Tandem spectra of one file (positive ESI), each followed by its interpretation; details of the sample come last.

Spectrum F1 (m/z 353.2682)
55.0182 : 22% "C3H3O+"
55.0546 : 35% "C4H7+"
57.0338 : 19% "C3H5O+"
57.0702 : 38% "C4H9+"
67.0544 : 85% "C5H7+"
69.0700 : 45% "C5H9+"
71.0856 : 18% "C5H11+"
79.0543 : 48% "C6H7+"
81.0699 : 100% "C6H9+"
83.0491 : 10% "C5H7O+"
83.0855 : 31% "C6H11+"
91.0542 : 20% "C7H7+"
93.0699 : 65% "C7H9+"
95.0855 : 83% "C7H11+"
97.0648 : 10% "C6H9O+"
97.1013 : 13% "C7H13+"
105.0697 : 14% "C8H9+"
107.0855 : 44% "C8H11+"
109.1012 : 39% "C8H13+"
119.0855 : 12% "C9H11+"
121.1011 : 38% "C9H13+"
123.1168 : 16% "C9H15+"
131.0855 : 15% "C10H11+"
135.1169 : 29% "C10H15+"
145.1010 : 10% "C11H13+"
149.1325 : 18% "C11H17+"
153.1274 : 16% "C10H17O+"
163.1481 : 10% "C12H19+"
169.1222 : 12% "C10H17O2+"
183.1380 : 29% "C11H19O2+"
233.2264 : 13% "C17H29+"
243.2106 : 23% "C18H27+"
251.2369 : 18% "C17H31O+"
261.2213 : 52% "C18H29O+"
279.2319 : 28% "C18H31O2+"
353.2690 : 93% "C21H37O4+ precursor"
ID: The ion is C21H37O4+. Class: Fatty Acyls. RT = 3.0 min

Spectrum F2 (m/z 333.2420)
55.0182 : 19%
55.0546 : 30% "C4H7+"
67.0544 : 57% "C5H7+"
69.0700 : 38% "C5H9+"
71.0856 : 45% "C5H11+"
79.0543 : 52% "C6H7+"
81.0699 : 72% "C6H9+"
91.0542 : 83% "C7H7+"
93.0699 : 62% "C7H9+"
95.0855 : 31% "C7H11+"
99.0805 : 19%
101.0597 : 25% "C5H9O2+"
105.0699 : 51% "C8H9+"
107.0491 : 19%
107.0855 : 28% "C8H11+"
109.0649 : 19%
117.0699 : 49% "C9H9+"
119.0855 : 48% "C9H11+"
121.1012 : 19% "C9H13+"
129.0549 : 18% "C6H9O3+"
129.0698 : 38% "C10H9+"
131.0856 : 54% "C10H11+"
133.1013 : 27% "C10H13+"
141.1273 : 17%
143.0856 : 41% "C11H11+"
145.1012 : 34% "C11H13+"
147.0803 : 20% "C10H11O+"
157.1012 : 25% "C12H13+"
169.1012 : 27% "C13H13+"
171.1167 : 25% "C13H15+"
189.1638 : 26%
265.1950 : 21% "C20H25+"
283.2057 : 46% "C20H27O+"
301.2161 : 100% "C20H29O2+"
315.2321 : 27% "C21H31O2+"
333.2428 : 86% "C21H33O3+ precursor"
ID: Level 3: related to the [M+H-H2O]+ ion of PGB1, CCCCCC(O)C=CC1=C(CCCCCCC(=O)O)C(=O)CC1, with +CH2 (+14.0157 Da). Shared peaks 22, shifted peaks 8. That gives C21H33O3+. The formula is firmer than the structure. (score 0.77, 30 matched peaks). RT = 3.0 min

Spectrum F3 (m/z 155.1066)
55.0546 : 16% "C4H7+"
57.0338 : 3%
57.0702 : 3%
59.0494 : 4%
67.0544 : 100% "C5H7+"
69.0700 : 3%
71.0129 : 3%
71.0492 : 5% "C4H7O+"
72.9372 : 5%
79.0543 : 2%
81.0699 : 16% "C6H9+"
83.0855 : 5% "C6H11+"
85.0648 : 2%
91.0543 : 4% "C7H7+"
93.0699 : 3%
95.0855 : 6% "C7H11+"
107.0855 : 2%
109.1012 : 29% "C8H13+"
111.0804 : 3%
113.9637 : 8%
114.0913 : 3%
155.1064 : 5% "C9H15O2+ precursor"
ID: The ion is C9H15O2+. RT = 3.0 min

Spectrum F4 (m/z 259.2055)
55.0546 : 8% "C4H7+"
57.0702 : 5% "C4H9+"
67.0544 : 12% "C5H7+"
69.0700 : 6% "C5H9+"
71.0856 : 6% "C5H11+"
79.0543 : 11% "C6H7+"
81.0699 : 14% "C6H9+"
83.0855 : 4% "C6H11+"
91.0542 : 21% "C7H7+"
93.0699 : 12% "C7H9+"
95.0855 : 10% "C7H11+"
97.0648 : 3% "C6H9O+"
99.0805 : 4% "C6H11O+"
105.0699 : 49% "C8H9+"
107.0855 : 6% "C8H11+"
117.0699 : 17% "C9H9+"
119.0855 : 16% "C9H11+"
121.1012 : 5% "C9H13+"
129.0698 : 13% "C10H9+"
131.0855 : 18% "C10H11+"
133.1012 : 14% "C10H13+"
143.0856 : 16% "C11H11+"
145.1012 : 22% "C11H13+"
147.1168 : 18% "C11H15+"
157.1012 : 10% "C12H13+"
159.1168 : 12% "C12H15+"
161.1324 : 22% "C12H17+"
171.1167 : 13% "C13H15+"
173.1325 : 12% "C13H17+"
175.1481 : 9% "C13H19+"
185.1326 : 12% "C14H17+"
189.1275 : 7% "C13H17O+"
199.1481 : 9% "C15H19+"
231.2109 : 4% "C17H27+"
241.1951 : 30% "C18H25+"
259.2057 : 100% "C18H27O+ precursor"
ID: The ion is C18H27O+. Class: Fatty Acyls. RT = 3.1 min

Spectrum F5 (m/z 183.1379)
53.0390 : 2%
55.0182 : 2%
55.0546 : 14% "C4H7+"
57.0338 : 3% "C3H5O+"
57.0702 : 18% "C4H9+"
67.0544 : 11% "C5H7+"
68.9972 : 11% "C3HO2+"
69.0700 : 8% "C5H9+"
71.0128 : 59% "C3H3O2+"
71.0492 : 4% "C4H7O+"
71.0856 : 3% "C5H11+"
72.0809 : 2%
72.9372 : 1%
79.0543 : 4% "C6H7+"
81.0335 : 5% "C5H5O+"
81.0699 : 16% "C6H9+"
83.0491 : 3% "C5H7O+"
83.0856 : 2%
91.0542 : 2%
93.0699 : 4% "C7H9+"
95.0491 : 2% "C6H7O+"
95.0855 : 10% "C7H11+"
97.0648 : 2%
97.1012 : 3% "C7H13+"
99.0441 : 11% "C5H7O2+"
105.0700 : 2%
109.0648 : 2%
109.1011 : 2%
113.0597 : 21% "C6H9O2+"
113.9637 : 5%
121.1013 : 2%
123.0804 : 1%
127.0754 : 8% "C7H11O2+"
141.0908 : 1%
141.9588 : 1%
183.1380 : 100% "C11H19O2+ precursor"
ID: The ion is C11H19O2+. Possibly an in-source product of F1. RT = 3.1 min

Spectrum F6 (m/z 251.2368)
53.0389 : 2% "C4H5+"
55.0182 : 12%
55.0546 : 22% "C4H7+"
57.0338 : 17% "C3H5O+"
57.0702 : 20% "C4H9+"
67.0544 : 44% "C5H7+"
69.0700 : 27% "C5H9+"
71.0492 : 3% "C4H7O+"
71.0856 : 13% "C5H11+"
79.0543 : 13% "C6H7+"
81.0699 : 51% "C6H9+"
83.0491 : 5% "C5H7O+"
83.0855 : 14% "C6H11+"
85.0647 : 3% "C5H9O+"
91.0542 : 4% "C7H7+"
93.0699 : 17% "C7H9+"
95.0855 : 69% "C7H11+"
97.0649 : 4% "C6H9O+"
97.1012 : 9% "C7H13+"
99.0804 : 3% "C6H11O+"
107.0855 : 10% "C8H11+"
109.1012 : 28% "C8H13+"
121.1011 : 14% "C9H13+"
123.1168 : 6% "C9H15+"
125.0960 : 3% "C8H13O+"
131.0857 : 2%
135.1168 : 10% "C10H15+"
141.0909 : 2%
141.1273 : 5% "C9H17O+"
149.1324 : 3% "C11H17+"
151.1482 : 4% "C11H19+"
153.1274 : 8% "C10H17O+"
169.1587 : 47%
183.1743 : 2%
233.2265 : 5% "C17H29+"
251.2369 : 100% "C17H31O+ precursor"
ID: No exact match. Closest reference: FA 18:1 ([M+H-H2O]+ 265.2526), shifted by -14.0157 (-CH2). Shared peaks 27, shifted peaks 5. Ion formula C17H31O+. Treat the relationship as a lead only. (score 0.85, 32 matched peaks) May be an in-source fragment of F1. RT = 3.1 min

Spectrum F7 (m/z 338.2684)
55.0546 : 8% "C4H7+"
56.0498 : 3% "C3H6N+"
57.0702 : 2% "C4H9+"
60.0447 : 11% "C2H6NO+"
67.0544 : 34% "C5H7+"
69.0700 : 9% "C5H9+"
79.0542 : 6% "C6H7+"
81.0699 : 35% "C6H9+"
83.0855 : 4% "C6H11+"
91.0543 : 3% "C7H7+"
93.0699 : 8% "C7H9+"
95.0855 : 24% "C7H11+"
100.1121 : 10% "C6H14N+"
105.0698 : 2% "C8H9+"
107.0855 : 6% "C8H11+"
109.1012 : 9% "C8H13+"
114.1278 : 2% "C7H16N+"
119.0854 : 2% "C9H11+"
121.1012 : 4% "C9H13+"
123.1169 : 4% "C9H15+"
131.0857 : 2% "C10H11+"
135.1167 : 3% "C10H15+"
137.1325 : 2% "C10H17+"
140.1433 : 4% "C9H18N+"
149.1325 : 3% "C11H17+"
154.1227 : 4% "C9H16NO+"
166.1590 : 14% "C11H20N+"
172.1332 : 3% "C9H18NO2+"
177.1275 : 2% "C12H17O+"
238.1801 : 4% "C14H24NO2+"
261.2213 : 5% "C18H29O+"
278.2477 : 8% "C18H32NO+"
279.2320 : 5% "C18H31O2+"
296.2583 : 19% "C18H34NO2+"
320.2588 : 4% "C20H34NO2+"
338.2693 : 100% "C20H36NO3+ precursor"
ID: The ion is C20H36NO3+. RT = 3.1 min

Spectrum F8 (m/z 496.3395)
57.0702 : 5% "C4H9+"
58.0653 : 2%
60.0810 : 16% "C3H10N+"
62.0603 : 3%
71.0730 : 6%
71.0856 : 3%
86.0964 : 49% "C5H12N+"
98.9842 : 4% "H4O4P+"
104.1070 : 91% "C5H14NO+"
124.9998 : 28% "C2H6O4P+"
184.0734 : 100% "C5H15NO4P+"
355.3205 : 11% "C22H43O3+"
478.3289 : 7% "C24H49NO6P+"
496.3398 : 30% "C24H51NO7P+ precursor"
ID: The ion is C24H51NO7P+. Class: Glycerophospholipids. RT = 3.1 min

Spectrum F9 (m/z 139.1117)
55.0180 : 8% "C3H3O+"
55.0546 : 29% "C4H7+"
57.0339 : 12% "C3H5O+"
67.0544 : 19% "C5H7+"
69.0337 : 24% "C4H5O+"
69.0700 : 17% "C5H9+"
71.0492 : 9% "C4H7O+"
79.0543 : 33% "C6H7+"
81.0698 : 9% "C6H9+"
83.0491 : 100% "C5H7O+"
83.0855 : 4%
91.0542 : 9% "C7H7+"
93.0699 : 42% "C7H9+"
94.0650 : 3%
95.0492 : 8% "C6H7O+"
95.0854 : 20% "C7H11+"
97.0649 : 37% "C6H9O+"
111.0803 : 7% "C7H11O+"
113.9636 : 2%
121.0397 : 3%
121.0643 : 7%
121.1010 : 10% "C9H13+"
139.1118 : 69% "C9H15O+ precursor"
ID: The ion is C9H15O+. RT = 3.1 min

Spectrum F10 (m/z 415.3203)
55.0546 : 8% "C4H7+"
57.0702 : 8% "C4H9+"
67.0544 : 9% "C5H7+"
69.0700 : 11% "C5H9+"
71.0857 : 5% "C5H11+"
79.0543 : 7% "C6H7+"
81.0700 : 22% "C6H9+"
83.0855 : 7% "C6H11+"
91.0542 : 11% "C7H7+"
93.0699 : 11% "C7H9+"
95.0856 : 21% "C7H11+"
97.1011 : 4% "C7H13+"
105.0700 : 8% "C8H9+"
107.0856 : 13% "C8H11+"
109.1012 : 12% "C8H13+"
117.0700 : 4% "C9H9+"
119.0856 : 100% "C9H11+"
121.1013 : 5% "C9H13+"
123.1169 : 6% "C9H15+"
131.0858 : 4%
133.0648 : 4%
133.1011 : 4%
145.1013 : 6% "C11H13+"
161.0961 : 9% "C11H13O+"
163.1483 : 4%
173.0961 : 15% "C12H13O+"
175.1120 : 4%
184.0736 : 7%
187.1118 : 5% "C13H15O+"
191.1064 : 4% "C12H15O2+"
193.1952 : 5% "C14H25+"
213.1279 : 4%
219.2110 : 8% "C16H27+"
353.2842 : 5% "C25H37O+"
379.2997 : 14% "C27H39O+"
397.3100 : 30% "C27H41O2+"
ID: The ion is C27H43O3+. Class: Steroids and steroid derivatives. RT = 3.1 min.
Chance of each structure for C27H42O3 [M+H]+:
  CC(C)CCCC(C)C1CCC2C34C=CC5(CC(O)CCC5(C)C3=CCC12C)OO4, p=10%
  other, p=90%

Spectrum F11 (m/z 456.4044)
57.0338 : 2%
57.0702 : 2%
60.0811 : 10% "C3H10N+"
85.0284 : 100% "C4H5O2+"
144.1019 : 2%
397.3315 : 3%
456.4046 : 47% "C27H54NO4+ precursor"
ID: acylcarnitine; CAR 20:0; C27H53NO4; [M+H]+. RT = 3.1 min

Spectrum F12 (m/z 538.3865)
57.0702 : 3%
60.0810 : 17% "C3H10N+"
71.0730 : 6%
86.0964 : 52% "C5H12N+"
98.9842 : 4%
100.1121 : 4% "C6H14N+"
104.1069 : 99% "C5H14NO+"
124.9998 : 31% "C2H6O4P+"
184.0733 : 100% "C5H15NO4P+"
520.3762 : 7% "C27H55NO6P+"
538.3868 : 33% "C27H57NO7P+ precursor"
ID: lysophosphatidylcholine; LPC 19:0; C27H56NO7P; [M+H]+. RT = 3.1 min

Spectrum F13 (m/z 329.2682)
55.0546 : 53% "C4H7+"
57.0702 : 32% "C4H9+"
67.0544 : 79% "C5H7+"
69.0700 : 67% "C5H9+"
71.0856 : 27% "C5H11+"
79.0543 : 49% "C6H7+"
81.0699 : 100% "C6H9+"
83.0855 : 49% "C6H11+"
91.0542 : 44% "C7H7+"
93.0699 : 72% "C7H9+"
95.0855 : 74% "C7H11+"
97.0648 : 21% "C6H9O+"
97.1012 : 27% "C7H13+"
105.0699 : 31% "C8H9+"
107.0855 : 44% "C8H11+"
109.1012 : 35% "C8H13+"
117.0698 : 40% "C9H9+"
119.0856 : 24% "C9H11+"
121.1012 : 75% "C9H13+"
123.1169 : 25% "C9H15+"
129.0699 : 18% "C10H9+"
131.0856 : 48% "C10H11+"
133.1012 : 17% "C10H13+"
135.1168 : 53% "C10H15+"
137.1326 : 13% "C10H17+"
143.0855 : 17% "C11H11+"
145.1012 : 29% "C11H13+"
149.1326 : 23% "C11H17+"
157.1012 : 12% "C12H13+"
159.1166 : 12% "C12H15+"
163.1484 : 12% "C12H19+"
173.1323 : 11% "C13H17+"
219.2107 : 59% "C16H27+"
237.2213 : 61% "C16H29O+"
279.2323 : 13% "C18H31O2+"
311.2615 : 40%
ID: C19H37O4+; most likely C19H36O4 as [M+H]+. No structure assigned. Class: Fatty Acyls. RT = 3.1 min

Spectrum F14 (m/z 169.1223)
53.0390 : 4% "C4H5+"
55.0546 : 21% "C4H7+"
57.0339 : 7% "C3H5O+"
57.0702 : 12% "C4H9+"
67.0544 : 33% "C5H7+"
68.9972 : 11% "C3HO2+"
69.0700 : 9% "C5H9+"
71.0128 : 55% "C3H3O2+"
71.0492 : 10% "C4H7O+"
71.0856 : 4% "C5H11+"
79.0543 : 11% "C6H7+"
81.0336 : 10% "C5H5O+"
81.0699 : 46% "C6H9+"
83.0492 : 5% "C5H7O+"
83.0856 : 6% "C6H11+"
85.0649 : 4% "C5H9O+"
91.0542 : 8% "C7H7+"
93.0700 : 4% "C7H9+"
95.0491 : 7% "C6H7O+"
95.0855 : 18% "C7H11+"
97.1013 : 3% "C7H13+"
99.0441 : 14% "C5H7O2+"
105.0700 : 7% "C8H9+"
107.0856 : 6% "C8H11+"
109.0649 : 9% "C7H9O+"
109.1013 : 14% "C8H13+"
113.0597 : 25% "C6H9O2+"
123.0807 : 6% "C8H11O+"
123.1168 : 6% "C9H15+"
127.0755 : 8% "C7H11O2+"
133.1013 : 6% "C10H13+"
137.0596 : 7%
141.0699 : 11%
151.1121 : 6% "C10H15O+"
154.0776 : 4%
169.1223 : 100% "C10H17O2+ precursor"
ID: The ion is C10H17O2+. RT = 3.1 min

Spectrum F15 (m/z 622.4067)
60.0810 : 8% "C3H10N+"
71.0730 : 3%
86.0964 : 37% "C5H12N+"
98.9841 : 4%
104.1070 : 3%
124.9998 : 23% "C2H6O4P+"
184.0733 : 100% "C5H15NO4P+"
622.4072 : 6% "C31H61NO9P+ precursor"
ID: C31H61NO9P+; most likely C31H61NO9P as [M]+. No structure assigned. Class: Glycerophospholipids. RT = 3.1 min

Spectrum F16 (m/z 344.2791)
55.0182 : 18% "C3H3O+"
55.0546 : 62% "C4H7+"
67.0544 : 100% "C5H7+"
69.0700 : 39% "C5H9+"
71.0856 : 54% "C5H11+"
79.0543 : 48% "C6H7+"
81.0699 : 83% "C6H9+"
83.0491 : 15% "C5H7O+"
83.0855 : 32% "C6H11+"
91.0542 : 32% "C7H7+"
93.0699 : 65% "C7H9+"
95.0492 : 16% "C6H7O+"
95.0855 : 48% "C7H11+"
97.1012 : 56% "C7H13+"
99.0805 : 28% "C6H11O+"
105.0699 : 27% "C8H9+"
107.0855 : 46% "C8H11+"
109.1012 : 52% "C8H13+"
119.0855 : 25% "C9H11+"
121.1012 : 26% "C9H13+"
125.0961 : 56% "C8H13O+"
133.1012 : 22% "C10H13+"
135.1169 : 21% "C10H15+"
139.1118 : 19% "C9H15O+"
147.1169 : 16% "C11H15+"
149.1326 : 15% "C11H17+"
151.1118 : 24% "C10H15O+"
155.1065 : 30% "C9H15O2+"
161.1324 : 15% "C12H17+"
173.1173 : 20% "C9H17O3+"
185.1174 : 15% "C10H17O3+"
203.1277 : 59% "C10H19O4+"
259.2058 : 16% "C18H27O+"
277.2162 : 98% "C18H29O2+"
291.2320 : 32% "C19H31O2+"
309.2417 : 45% "C19H33O3+"
ID: The ion is C19H38NO4+. Class: Fatty Acyls. RT = 3.1 min

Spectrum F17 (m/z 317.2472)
55.0546 : 16% "C4H7+"
67.0544 : 34% "C5H7+"
69.0700 : 12% "C5H9+"
79.0543 : 19% "C6H7+"
81.0699 : 30% "C6H9+"
91.0542 : 60% "C7H7+"
93.0699 : 25% "C7H9+"
95.0855 : 19% "C7H11+"
105.0699 : 45% "C8H9+"
107.0855 : 10% "C8H11+"
117.0699 : 31% "C9H9+"
119.0855 : 28% "C9H11+"
121.1011 : 8% "C9H13+"
129.0699 : 20% "C10H9+"
131.0856 : 42% "C10H11+"
133.1012 : 15% "C10H13+"
141.0699 : 17% "C11H9+"
143.0857 : 9% "C11H11+"
145.1012 : 28% "C11H13+"
157.1012 : 12% "C12H13+"
159.1168 : 13% "C12H15+"
161.1326 : 8% "C12H17+"
169.1011 : 14% "C13H13+"
171.1167 : 8% "C13H15+"
173.1325 : 9% "C13H17+"
175.1481 : 9% "C13H19+"
183.1169 : 18%
187.1119 : 8% "C13H15O+"
187.1482 : 8% "C14H19+"
197.1324 : 8%
201.1275 : 12% "C14H17O+"
201.1637 : 10% "C15H21+"
243.2108 : 12% "C18H27+"
267.2107 : 22% "C20H27+"
285.2212 : 34% "C20H29O+"
317.2477 : 100% "C21H33O2+ precursor"
ID: The ion is C21H33O2+. RT = 3.1 min

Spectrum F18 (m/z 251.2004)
55.0182 : 26% "C3H3O+"
55.0546 : 29% "C4H7+"
57.0338 : 9% "C3H5O+"
57.0702 : 16% "C4H9+"
67.0544 : 75% "C5H7+"
69.0700 : 27% "C5H9+"
71.0856 : 18% "C5H11+"
79.0543 : 29% "C6H7+"
81.0699 : 95% "C6H9+"
83.0491 : 7% "C5H7O+"
83.0855 : 12% "C6H11+"
85.1013 : 7% "C6H13+"
91.0542 : 12% "C7H7+"
93.0699 : 36% "C7H9+"
95.0855 : 100% "C7H11+"
97.0649 : 7% "C6H9O+"
97.1012 : 13% "C7H13+"
99.0807 : 6% "C6H11O+"
105.0699 : 8% "C8H9+"
107.0856 : 23% "C8H11+"
109.1012 : 42% "C8H13+"
119.0854 : 7% "C9H11+"
121.1012 : 28% "C9H13+"
123.1168 : 15% "C9H15+"
125.0961 : 20% "C8H13O+"
131.0855 : 7% "C10H11+"
133.1012 : 6% "C10H13+"
135.1169 : 20% "C10H15+"
141.0910 : 21% "C8H13O2+"
149.1325 : 7% "C11H17+"
153.1274 : 6% "C10H17O+"
169.1587 : 18% "C11H21O+"
205.1951 : 11% "C15H25+"
215.1796 : 8% "C16H23+"
233.1901 : 10% "C16H25O+"
251.2003 : 49% "C16H27O2+ precursor"
ID: The ion is C16H27O2+. RT = 3.1 min

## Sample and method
Organism: Mus musculus
Mass spectrometer: Q Exactive
Preparation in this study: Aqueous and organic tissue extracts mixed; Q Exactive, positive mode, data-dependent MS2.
Method: Q Exactive, positive mode, ddMS2
Extract: aqueous and organic extracts mixed
Material: oesophagus tissue
Dataset: Mice GIMap Oesophagus Positive
